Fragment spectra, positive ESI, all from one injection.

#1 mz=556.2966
55.0544[4] (C4H7+)
70.0650[99] (C4H8N+)
72.0807[34] (C4H10N+)
74.0599[29] (C3H8NO+)
116.0704[21] (C5H10NO2+)
126.0547[6] (C6H8NO2+)
167.0813[8] (C8H11N2O2+)
209.0917[11] (C10H13N2O3+)
213.1229[100] (C10H17N2O3+)
227.1022[10] (C10H15N2O4+)
326.1700[8] (C15H24N3O5+)
344.1809[4] (C15H26N3O6+)
ID: C25H42N5O9+; most likely C25H41N5O9 as [M+H]+. No structure assigned. Class: Polypeptides. Confidence 0.99. RT = 3.8 min.
Candidates for C25H41N5O9 [M+H]+, with the chance of each: 0.20 CC(=O)NC(C(=O)NC(C(=O)NC(C(=O)N1CCCC1C(=O)N1CCCC1C(=O)O)C(C)C)C(C)O)C(C)O (in silico); 0.80 none of these

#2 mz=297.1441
56.0496[5] (C3H6N+)
67.0540[6] (C5H7+)
84.0807[58] (C5H10N+)
85.0646[5] (C5H9O+)
86.0964[12] (C5H12N+)
110.0600[11] (C6H8NO+)
118.0648[6] (C8H8N+)
126.0548[27] (C6H8NO2+)
126.0910[7] (C7H12NO+)
130.0862[12] (C6H12NO2+)
134.0964[4] (C9H12N+)
146.0596[11] (C9H8NO+)
188.0705[12] (C11H10NO2+)
192.1019[6] (C11H14NO2+)
201.1140[8] (C13H15NO+•)
255.1341[6] (C12H19N2O4+ (C2H2O lost))
282.0793[7]
297.1442[100] (C14H21N2O5+ precursor)
ID: C14H21N2O5+; most likely C14H20N2O5 as [M+H]+. No structure assigned. Class: Carboxylic acids and derivatives. Confidence 0.91. RT = 3.9 min.
Candidates for C14H20N2O5 [M+H]+, with the chance of each: 0.10 CC(=O)NC(CCCCn1cc(O)c(=O)cc1C)C(=O)O (in silico); 0.07 CC(=O)NC(CCCCn1ccc(=O)c(O)c1C)C(=O)O (in silico); 0.83 none of these

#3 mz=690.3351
61.0107[5] (C2H5S+)
70.0651[93] (C4H8N+)
84.0806[13] (C5H10N+)
86.0963[11] (C5H12N+)
116.0705[20] (C5H10NO2+)
129.1024[5] (C6H13N2O+)
164.0702[11] (C9H10NO2+)
182.0634[7] (C9H12NOS+)
200.0917[4] (C9H14NO4+)
212.0733[11] (C10H14NO2S+)
213.1230[100] (C10H17N2O3+)
230.0839[6] (C10H16NO3S+)
248.0944[8] (C10H18NO4S+)
301.1214[8]
311.1064[5]
329.1166[7]
424.1889[7] (C20H30N3O5S+)
460.2078[4]
ID: C30H52N5O11S+; most likely C30H51N5O11S as [M+H]+. No structure assigned. Confidence 0.91. RT = 4.0 min.
Candidates for C30H51N5O11S [M+H]+, with the chance of each: 0.20 CSCCC(NCC(=O)C(O)C(O)C(O)CO)C(=O)NC(C)C(=O)NC(CC(C)C)C(=O)N1CCCC1C(=O)N1CCCC1C(=O)O (in silico); 0.80 none of these

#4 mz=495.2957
56.0497[4] (C3H6N+)
58.0653[4] (C3H8N+)
84.0806[22] (C5H10N+)
98.0964[6] (C6H12N+)
100.0755[16] (C5H10NO+)
112.1119[25] (C7H14N+)
113.0708[4] (C5H9N2O+)
129.1382[4] (C7H17N2+)
155.1177[15] (C8H15N2O+)
211.0749[4] (C14H11O2+)
213.0905[6] (C14H13O2+)
225.0907[21] (C15H13O2+)
253.0854[8] (C16H13O3+)
271.0960[4] (C16H15O4+)
421.2116[6] (C25H29N2O4+ (C3H10N2 lost))
466.2685[9] (C27H36N3O4+ (CH3N lost))
478.2688[6] (C28H36N3O4+ (NH3 lost))
495.2955[100] (C28H39N4O4+ precursor)
ID: C28H39N4O4+; most likely C28H38N4O4 as [M+H]+. No structure assigned. Confidence 0.97. RT = 3.8 min.
Candidates for C28H38N4O4 [M+H]+, with the chance of each: 0.17 O=C1CC2NCCCNCCCCN(CCCN1)C(=O)CCc1ccc(O)c(c1)Oc1ccc2cc1 (in silico); 0.03 O=C1CC2NCCCNCCCCN(CCCN1)C(=O)C(Cc1ccc(O)cc1)c1cc2ccc1O (in silico); 0.80 none of these

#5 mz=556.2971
70.0651[83] (C4H8N+)
72.0807[31] (C4H10N+)
74.0599[27] (C3H8NO+)
116.0705[18] (C5H10NO2+)
126.0548[6] (C6H8NO2+)
167.0814[7] (C8H11N2O2+)
209.0919[10] (C10H13N2O3+)
213.1230[100] (C10H17N2O3+)
227.1022[10] (C10H15N2O4+)
326.1704[7] (C15H24N3O5+)
344.1812[5] (C15H26N3O6+)
ID: C25H42N5O9+; most likely C25H41N5O9 as [M+H]+. No structure assigned. Confidence 0.99. RT = 4.0 min.
Candidates for C25H41N5O9 [M+H]+, with the chance of each: 0.20 CC(=O)NC(C(=O)NC(C(=O)NC(C(=O)N1CCCC1C(=O)N1CCCC1C(=O)O)C(C)C)C(C)O)C(C)O (in silico); 0.80 none of these

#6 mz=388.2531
89.0595[100] (C4H9O2+ (piece *CCOCCO))
133.0857[57] (C6H13O3+ (piece *CCOCCOCCO))
177.1119[22] (C8H17O4+ (piece *CCOCCOCCOCCO))
221.1377[4]
371.2265[39] (C16H35O9+ (NH3 lost))
ID: Best structure, with high confidence: Octaethylene glycol, OCCOCCOCCOCCOCCOCCOCCOCCO (C16H34O9, [M+NH4]+). Confidence 0.92. RT = 3.9 min.
Candidates for C16H34O9 [M+NH4]+, with the chance of each: 0.92 Octaethylene glycol, OCCOCCOCCOCCOCCOCCOCCOCCO; 0.08 none of these

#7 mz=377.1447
53.0388[3] (C4H5+)
57.0337[9] (C3H5O+)
69.0334[16] (C4H5O+)
70.0651[12]
71.0490[5] (C4H7O+)
73.0283[3] (C3H5O2+)
81.0331[3] (C5H5O+)
84.0807[7]
86.0962[5]
99.0438[6] (C5H7O2+)
120.0806[3]
172.0868[27] (C10H10N3+)
198.0657[4] (C11H8N3O+)
200.0812[4] (C11H10N3O+)
216.0766[14] (C11H10N3O2+)
243.0872[71] (C12H11N4O2+)
377.1440[100] (C17H21N4O6+ precursor)
ID: Level 3: C17H20N4O6 | [M+H]+ | Riboflavin or isomer | Cc1cc2nc3c(=O)[nH]c(=O)nc-3n(CC(O)C(O)C(O)CO)c2cc1C. RT = 3.8 min

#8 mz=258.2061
55.0544[3] (C4H7+)
58.0652[3] (C3H8N+)
67.0543[3] (C5H7+)
69.0698[3] (C5H9+)
70.0651[14] (C4H8N+)
79.0540[2] (C6H7+)
81.0697[8] (C6H9+)
93.0698[2] (C7H9+)
95.0854[7] (C7H11+)
121.1009[2] (C9H13+)
222.1849[15] (C14H24NO+ (2 H2O lost))
240.1953[49] (C14H26NO2+ (H2O lost))
258.2057[100] (C14H28NO3+ precursor)
ID: C14H28NO3+; most likely C14H27NO3 as [M+H]+. No structure assigned. Confidence 0.99. RT = 4.0 min.
Candidates for C14H27NO3 [M+H]+, with the chance of each: 0.46 CC1NC(CCCCCCCC(=O)O)CCC1O; 0.54 none of these

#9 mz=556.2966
70.0650[82] (C4H8N+)
72.0807[30] (C4H10N+)
74.0599[24] (C3H8NO+)
116.0705[18] (C5H10NO2+)
126.0547[6] (C6H8NO2+)
167.0812[7] (C8H11N2O2+)
209.0916[10] (C10H13N2O3+)
213.1230[100] (C10H17N2O3+)
227.1022[8] (C10H15N2O4+)
326.1701[7] (C15H24N3O5+)
ID: C25H42N5O9+; most likely C25H41N5O9 as [M+H]+. No structure assigned. Confidence 0.99. RT = 3.9 min.
Candidates for C25H41N5O9 [M+H]+, with the chance of each: 0.20 CC(=O)NC(C(=O)NC(C(=O)NC(C(=O)N1CCCC1C(=O)N1CCCC1C(=O)O)C(C)C)C(C)O)C(C)O (in silico); 0.80 none of these

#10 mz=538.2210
70.0650[33] (C4H8N+)
72.0807[69] (C4H10N+)
84.0806[14] (C5H10N+)
86.0964[11] (C5H12N+)
107.0490[27] (C7H7O+)
110.0712[8] (C5H8N3+)
120.0804[10] (C8H10N+)
123.0439[18] (C7H7O2+)
149.0594[5] (C9H9O2+)
165.0541[7] (C9H9O3+)
206.1173[36] (C12H16NO2+)
213.1222[10] (C10H17N2O3+)
221.1281[7] (C12H17N2O2+)
222.1121[41] (C12H16NO3+)
277.1898[7] (C16H25N2O2+)
294.2168[13] (C16H28N3O2+)
302.0691[5] (C12H16NO6S+)
458.2635[100] (C25H36N3O5+ (SO3 lost))
ID: C25H36N3O8S+; most likely C25H35N3O8S as [M+H]+. No structure assigned. Confidence 0.95. RT = 3.8 min

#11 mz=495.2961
56.0496[4] (C3H6N+)
58.0653[5] (C3H8N+)
72.0807[4] (C4H10N+)
84.0806[25] (C5H10N+)
98.0963[6] (C6H12N+)
100.0755[19] (C5H10NO+)
112.1119[23] (C7H14N+)
113.0710[6] (C5H9N2O+)
129.1383[4] (C7H17N2+)
155.1176[15] (C8H15N2O+)
213.0903[7] (C14H13O2+)
225.0906[24] (C15H13O2+)
253.0856[8] (C16H13O3+)
271.0959[6] (C16H15O4+)
421.2121[6] (C25H29N2O4+ (C3H10N2 lost))
466.2689[9] (C27H36N3O4+ (CH3N lost))
478.2694[6] (C28H36N3O4+ (NH3 lost))
495.2954[100] (C28H39N4O4+ precursor)
ID: C28H39N4O4+; most likely C28H38N4O4 as [M+H]+. No structure assigned. Confidence 0.97. RT = 4.0 min.
Candidates for C28H38N4O4 [M+H]+, with the chance of each: 0.17 O=C1CC2NCCCNCCCCN(CCCN1)C(=O)CCc1ccc(O)c(c1)Oc1ccc2cc1 (in silico); 0.03 O=C1CC2NCCCNCCCCN(CCCN1)C(=O)C(Cc1ccc(O)cc1)c1cc2ccc1O (in silico); 0.80 none of these

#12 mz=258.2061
55.0544[3] (C4H7+)
58.0653[3] (C3H8N+)
67.0542[4] (C5H7+)
69.0698[2] (C5H9+)
70.0651[13] (C4H8N+)
81.0697[9] (C6H9+)
95.0853[7] (C7H11+)
222.1848[16] (C14H24NO+ (2 H2O lost))
240.1952[47] (C14H26NO2+ (H2O lost))
258.2057[100] (C14H28NO3+ precursor)
ID: C14H28NO3+; most likely C14H27NO3 as [M+H]+. No structure assigned. Confidence 0.99. RT = 3.9 min.
Candidates for C14H27NO3 [M+H]+, with the chance of each: 0.46 CC1NC(CCCCCCCC(=O)O)CCC1O; 0.54 none of these

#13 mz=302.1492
70.0650[39]
72.0806[12]
86.0963[9]
114.0547[24]
116.0704[21]
125.0708[5]
130.0650[18]
132.0806[50] (C9H10N+)
142.0650[6]
144.0806[15] (C10H10N+)
159.0914[100] (C10H11N2+)
160.0754[6]
170.0598[25] (C11H8NO+)
172.0756[4]
285.1228[56] (C16H17N2O3+ (NH3 lost))
302.1494[14] (C16H20N3O3+ precursor)
ID: Tentative: trp-pro (C16H19N3O3, [M+H]+), C(=O)(O)C1CCCN1C(=O)C(N)Cc1c[nH]c2ccccc12, or a close isomer. RT = 3.8 min

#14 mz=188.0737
57.0700[20] (C4H9+)
58.9951[50] (C2H3S+)
84.0806[91] (C5H10N+)
86.0057[22] (C3H4NS+)
86.9898[30] (C3H3OS+)
100.0214[7] (C4H6NS+ (C4H8O2 lost))
105.0003[19] (C3H5O2S+ (C5H9N lost))
113.0294[4]
142.0683[58] (C7H12NS+ (CH2O2 lost))
188.0736[100] (C8H14NO2S+ precursor)
ID: C8H14NO2S+; most likely C8H13NO2S as [M+H]+. No structure assigned. Confidence 0.91. RT = 3.8 min.
Candidates for C8H13NO2S [M+H]+, with the chance of each: 0.34 2-butan-2-yl-4,5-dihydro-1,3-thiazole-4-carboxylic acid, CCC(C)C1=NC(C(=O)O)CS1; 0.11 CCCCC1=NC(C(=O)O)CS1 (in silico); 0.55 none of these

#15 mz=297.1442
60.0445[6] (C2H6NO+)
67.0541[8] (C5H7+)
69.0699[6] (C5H9+)
70.0652[6] (C4H8N+)
84.0807[76] (C5H10N+)
85.0646[6] (C5H9O+)
86.0963[24] (C5H12N+)
110.0712[5]
126.0548[29] (C6H8NO2+)
126.0910[7] (C7H12NO+)
130.0862[18] (C6H12NO2+)
150.0912[70] (C9H12NO+)
156.0771[7]
192.1015[12] (C11H14NO2+)
213.1230[13] (C10H17N2O3+ (C4H4O2 lost))
237.1227[11] (C12H17N2O3+ (C2H4O2 lost))
255.1333[43] (C12H19N2O4+ (C2H2O lost))
297.1442[100] (C14H21N2O5+ precursor)
ID: C14H21N2O5+; most likely C14H20N2O5 as [M+H]+. No structure assigned. Confidence 0.80. RT = 3.9 min.
Candidates, with the chance of each: 0.15 CC(=O)NC(CCCCn1cc(O)c(=O)cc1C)C(=O)O as [M+H]+ (in silico); 0.03 CC(=O)NC(CCCCN1C(C)=C(O)C(=O)C1(C)O)C(=O)O as [M+H-H2O]+; 0.82 none of these

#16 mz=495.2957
58.0652[5] (C3H8N+)
72.0806[4] (C4H10N+)
84.0806[27] (C5H10N+)
98.0962[6] (C6H12N+)
100.0755[19] (C5H10NO+)
112.1119[27] (C7H14N+)
113.0707[6] (C5H9N2O+)
129.1384[5] (C7H17N2+)
155.1177[17] (C8H15N2O+)
213.0906[6] (C14H13O2+)
225.0905[22] (C15H13O2+)
253.0852[7] (C16H13O3+)
271.0956[6] (C16H15O4+)
421.2116[7] (C25H29N2O4+ (C3H10N2 lost))
452.2521[4] (C26H34N3O4+ (C2H5N lost))
466.2689[9] (C27H36N3O4+ (CH3N lost))
478.2678[6] (C28H36N3O4+ (NH3 lost))
495.2951[100] (C28H39N4O4+ precursor)
ID: C28H39N4O4+; most likely C28H38N4O4 as [M+H]+. No structure assigned. Confidence 0.97. RT = 3.9 min.
Candidates for C28H38N4O4 [M+H]+, with the chance of each: 0.17 O=C1CC2NCCCNCCCCN(CCCN1)C(=O)CCc1ccc(O)c(c1)Oc1ccc2cc1 (in silico); 0.03 O=C1CC2NCCCNCCCCN(CCCN1)C(=O)C(Cc1ccc(O)cc1)c1cc2ccc1O (in silico); 0.80 none of these

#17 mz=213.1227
70.0650[100] (C4H8N+)
116.0705[15] (C5H10NO2+ (C5H7NO lost))
195.0906[5]
213.1230[27] (C10H17N2O3+ precursor)
ID: The ion is C10H17N2O3+. Confidence 1.00. RT = 3.9 min

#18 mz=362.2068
56.0495[6] (C3H6N+)
70.0650[32] (C4H8N+)
72.0806[5] (C4H10N+)
86.0961[6] (C5H12N+)
100.0755[15] (C5H10NO+)
103.0541[4] (C8H7+)
116.0705[49] (C5H10NO2+)
120.0807[100] (C8H10N+)
131.0487[7] (C9H7O+)
201.1386[13] (C13H17N2+)
202.1225[7] (C13H16NO+)
230.1170[10] (C14H16NO2+)
247.1436[54] (C14H19N2O2+)
263.1386[30] (C14H19N2O3+ (C5H9NO lost))
362.2078[13] (C19H28N3O4+ precursor)
ID: C19H28N3O4+; most likely C19H27N3O4 as [M+H]+. No structure assigned. Confidence 1.00. RT = 3.9 min.
Candidates for C19H27N3O4 [M+H]+, with the chance of each: 0.17 NCCCCC(=O)NC(Cc1ccccc1)C(=O)N1CCCC1C(=O)O (in silico); 0.04 Val-Phe-Pro, CC(C)C(N)C(=O)NC(Cc1ccccc1)C(=O)N1CCCC1C(=O)O; 0.79 none of these

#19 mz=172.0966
69.0698[100] (C5H9+)
76.0392[54] (C2H6NO2+ (C6H8O lost))
97.0646[6] (C6H9O+ (C2H5NO2 lost))
126.0912[15] (C7H12NO+ (CH2O2 lost))
148.9768[6]
172.0966[33] (C8H14NO3+ precursor)
ID: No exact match. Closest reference: *N=CC(=O)O with * = one 8:1 acyl chain ([M+H]+ 198.1125), shifted by -26.0157 (-C2H2). 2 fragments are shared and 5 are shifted. Ion C8H14NO3+, neutral C8H13NO3. The link is tentative. RT = 3.9 min

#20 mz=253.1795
67.0542[32] (C5H7+)
69.0698[24] (C5H9+)
81.0697[55] (C6H9+)
93.0698[26] (C7H9+)
95.0854[100] (C7H11+)
105.0698[18] (C8H9+)
107.0854[46] (C8H11+)
109.1011[57] (C8H13+)
119.0854[33] (C9H11+)
121.1010[16] (C9H13+)
123.1167[14] (C9H15+)
133.1011[21] (C10H13+)
175.1479[16] (C13H19+ (C2H6O3 lost))
191.1428[14] (C13H19O+ (C2H6O2 lost))
217.1582[16] (C15H21O+ (2 H2O lost))
223.1688[37] (C14H23O2+ (CH2O lost))
235.1688[60] (C15H23O2+ (H2O lost))
253.1793[18] (C15H25O3+ precursor)
ID: C15H25O3+; most likely C15H24O3 as [M+H]+. No structure assigned. Confidence 0.87. RT = 4.0 min

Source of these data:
Organism: Mus musculus
MS platform: Q Exactive
This injection: genotype: Baat knockout; material: feces; extract: 70% methanol
Study: BAAT knockout mouse metabolome
Accession: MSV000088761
